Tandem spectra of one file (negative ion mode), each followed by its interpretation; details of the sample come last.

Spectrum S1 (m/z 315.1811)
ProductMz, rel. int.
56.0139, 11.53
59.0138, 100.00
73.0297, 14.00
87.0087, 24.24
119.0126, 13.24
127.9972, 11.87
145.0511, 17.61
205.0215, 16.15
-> Ion formula C16H27O6-; adduct and structure open. Confidence 0.99. Eluted at 9.8 min. CE 30.
Peak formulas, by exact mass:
  m/z 59.0138 C2H3O2-
  m/z 73.0297 C3H5O2-
  m/z 87.0087 C3H3O3-
  m/z 145.0511 C6H9O4-

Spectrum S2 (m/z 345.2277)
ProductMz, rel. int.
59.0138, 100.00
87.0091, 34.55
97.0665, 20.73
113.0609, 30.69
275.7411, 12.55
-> Ion formula C18H33O6-; adduct and structure open. Confidence 0.99. Eluted at 9.8 min. CE 30.
Peak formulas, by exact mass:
  m/z 59.0138 C2H3O2-
  m/z 87.0091 C3H3O3-
  m/z 97.0665 C6H9O-
  m/z 113.0609 C6H9O2-

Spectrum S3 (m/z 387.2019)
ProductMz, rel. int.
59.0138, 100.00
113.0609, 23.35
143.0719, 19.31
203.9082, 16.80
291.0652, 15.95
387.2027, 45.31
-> Ion formula C19H31O8-; adduct and structure open. Confidence 0.98. Eluted at 9.8 min. CE 30.
Peak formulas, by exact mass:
  m/z 59.0138 C2H3O2-
  m/z 113.0609 C6H9O2-
  m/z 143.0719 C7H11O3-
  m/z 387.2027 C19H31O8- (precursor)

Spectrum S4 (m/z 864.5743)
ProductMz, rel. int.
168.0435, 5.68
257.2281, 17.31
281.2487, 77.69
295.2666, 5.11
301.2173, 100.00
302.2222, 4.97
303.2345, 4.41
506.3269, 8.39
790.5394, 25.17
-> phosphatidylcholine; PC 18:1_20:5; C46H80NO8P; [M+CH3COO]-. Eluted at 9.8 min. CE 30.
Peak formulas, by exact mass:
  m/z 168.0435 C4H11NO4P-
  m/z 257.2281 C19H29-
  m/z 281.2487 C18H33O2-
  m/z 301.2173 C20H29O2-
  m/z 790.5394 C45H77NO8P-

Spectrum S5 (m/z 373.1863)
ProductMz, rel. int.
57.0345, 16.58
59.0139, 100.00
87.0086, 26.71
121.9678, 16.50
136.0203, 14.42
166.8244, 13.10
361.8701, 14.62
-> Ion formula C18H29O8-; adduct and structure open. Confidence 0.98. Eluted at 9.8 min. CE 30.
Peak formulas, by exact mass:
  m/z 57.0345 C3H5O-
  m/z 59.0139 C2H3O2-
  m/z 87.0086 C3H3O3-

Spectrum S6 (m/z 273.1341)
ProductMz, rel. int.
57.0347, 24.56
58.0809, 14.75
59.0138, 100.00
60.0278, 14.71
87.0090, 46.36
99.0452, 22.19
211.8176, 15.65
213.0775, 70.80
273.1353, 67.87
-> Ion formula C13H21O6-; adduct and structure open. Confidence 1.00. Eluted at 9.8 min. CE 30.
Peak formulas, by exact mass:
  m/z 57.0347 C3H5O-
  m/z 59.0138 C2H3O2-
  m/z 87.0090 C3H3O3-
  m/z 99.0452 C5H7O2-
  m/z 213.0775 C10H13O5-
  m/z 273.1353 C13H21O6- (precursor)

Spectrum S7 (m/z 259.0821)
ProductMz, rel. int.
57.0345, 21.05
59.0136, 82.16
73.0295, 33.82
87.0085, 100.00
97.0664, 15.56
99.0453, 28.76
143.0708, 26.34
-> Ion formula C11H15O7-; adduct and structure open. Confidence 0.99. Eluted at 9.8 min. CE 30.
Peak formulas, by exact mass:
  m/z 57.0345 C3H5O-
  m/z 59.0136 C2H3O2-
  m/z 73.0295 C3H5O2-
  m/z 87.0085 C3H3O3-
  m/z 97.0664 C6H9O-
  m/z 99.0453 C5H7O2-
  m/z 143.0708 C7H11O3-

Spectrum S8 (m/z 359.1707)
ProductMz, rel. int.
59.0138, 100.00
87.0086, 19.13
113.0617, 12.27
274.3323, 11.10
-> Ion formula C17H27O8-; adduct and structure open. Confidence 0.98. Eluted at 9.8 min. CE 30.
Peak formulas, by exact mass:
  m/z 59.0138 C2H3O2-
  m/z 87.0086 C3H3O3-
  m/z 113.0617 C6H9O2-

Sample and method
Organism or sample type: Caenorhabditis elegans
Instrument: Thermo Orbitrap ID-X Tribrid
This injection: medium: NGM plates with OP50, 51 mM NaCl; time: day 1 adult; material: whole worms (day 1 adults); genotype: osm-8(dr170) ptr-23(dr180) double mutant; method: negative mode lipidomics, C18; chromatography: Reversed phase; Thermo Accucore Vanquish C18+ UHPLC (100 x 2.1mm, 1.5um)
Data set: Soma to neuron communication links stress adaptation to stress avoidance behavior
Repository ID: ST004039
